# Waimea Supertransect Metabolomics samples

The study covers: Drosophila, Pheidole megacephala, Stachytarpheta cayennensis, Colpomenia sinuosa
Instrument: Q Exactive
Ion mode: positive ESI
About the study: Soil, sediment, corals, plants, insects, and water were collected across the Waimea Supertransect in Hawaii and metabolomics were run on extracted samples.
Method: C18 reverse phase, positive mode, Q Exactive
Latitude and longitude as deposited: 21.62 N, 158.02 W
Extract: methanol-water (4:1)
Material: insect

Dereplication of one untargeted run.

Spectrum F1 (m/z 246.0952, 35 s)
246.0952 (100, C8H17NNaO6+ (precursor)), 126.0530 (73, C4H9NNaO2+ (C4H8O4 lost)), 143.0319 (59, C4H8NaO4+ (C4H9NO2 lost)), 181.9796 (18), 210.0742 (15), 199.9901 (11), 156.0633 (10, C5H11NNaO3+ (C3H6O3 lost)), 100.0763 (7, C5H10NO+ (C3H7NaO5 lost)), 84.0424 (4, C2H7NNaO+ (C6H10O5 lost)), 128.9872 (3), 163.9694 (3), 175.1187 (3), 97.0286 (2), 98.9753 (2), 147.0767 (2)
Likely formula C8H17NO6 ([M+Na]+, ion C8H17NNaO6+). Class: Organooxygen compounds. (p = 0.97).
Chance of each structure for C8H17NO6 [M+Na]+: O=CC(NCCO)C(O)C(O)C(O)CO (in silico), p=0.20; 2-(2-aminoethoxy)-3,4,5,6-tetrahydroxyhexanal, NCCOC(C=O)C(O)C(O)C(O)CO, p=0.06; other, p=0.74

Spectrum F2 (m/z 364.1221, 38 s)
364.1215 (100, C12H23NNaO10+ (precursor)), 143.0318 (95, C4H8NaO4+), 244.0798 (56, C8H15NNaO6+ (C4H8O4 lost)), 124.0374 (9, C4H7NNaO2+), 234.0654 (6), 181.1061 (3), 244.1050 (3), 216.0553 (3), 228.0544 (2), 246.0645 (2), 256.1362 (2), 180.1025 (2)
Likely formula C12H23NO10 ([M+Na]+, ion C12H23NNaO10+). (p = 0.97)

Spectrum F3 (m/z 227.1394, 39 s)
227.1393 (100, C11H19N2O3+ (precursor)), 84.0816 (27, C5H10N+ (C6H9NO3 lost)), 209.0927 (12), 209.1288 (12, C11H17N2O2+ (H2O lost)), 167.0817 (11, C8H11N2O2+ (C3H8O lost)), 153.1026 (6, C8H13N2O+ (C3H6O2 lost)), 191.0819 (4), 149.0709 (3, C8H9N2O+ (C3H10O2 lost)), 181.1340 (3, C10H17N2O+ (CH2O2 lost)), 181.0975 (2, C9H13N2O2+ (C2H6O lost)), 145.0495 (2), 204.0179 (2), 85.0290 (2, C4H5O2+ (C7H14N2O lost)), 141.1023 (2, C7H13N2O+ (C4H6O2 lost)), 90.9772 (1), 191.0649 (1), 167.0555 (1), 128.9116 (1)
The ion is C11H19N2O3+. (p = 0.95)

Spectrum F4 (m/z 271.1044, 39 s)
271.1042 (100, C10H15N4O5+ (precursor)), 253.0938 (55, C10H13N4O4+ (H2O lost)), 155.0568 (43, C5H7N4O2+ (C5H8O3 lost)), 113.0464 (35), 211.0835 (25, C8H11N4O3+ (C2H4O2 lost)), 151.0613 (18, C5H11O5+ (C5H4N4 lost)), 156.0402 (14), 99.0449 (13, C5H7O2+ (C5H8N4O3 lost)), 86.0357 (12), 137.0463 (10, C5H5N4O+ (C5H10O4 lost)), 173.0676 (9, C5H9N4O3+ (C5H6O2 lost)), 146.0569 (9, C4H8N3O3+ (C6H7NO2 lost)), 243.0049 (8), 177.0773 (6), 203.0556 (6), 253.1190 (6), 84.9605 (5), 229.0818 (5), 211.1072 (4), 210.0753 (4), 116.0713 (4, C5H10NO2+ (C5H5N3O3 lost)), 167.0567 (3, C6H7N4O2+ (C4H8O3 lost))
Ion C10H15N4O5+; neutral C10H14N4O5, RDBE 6; structure open.
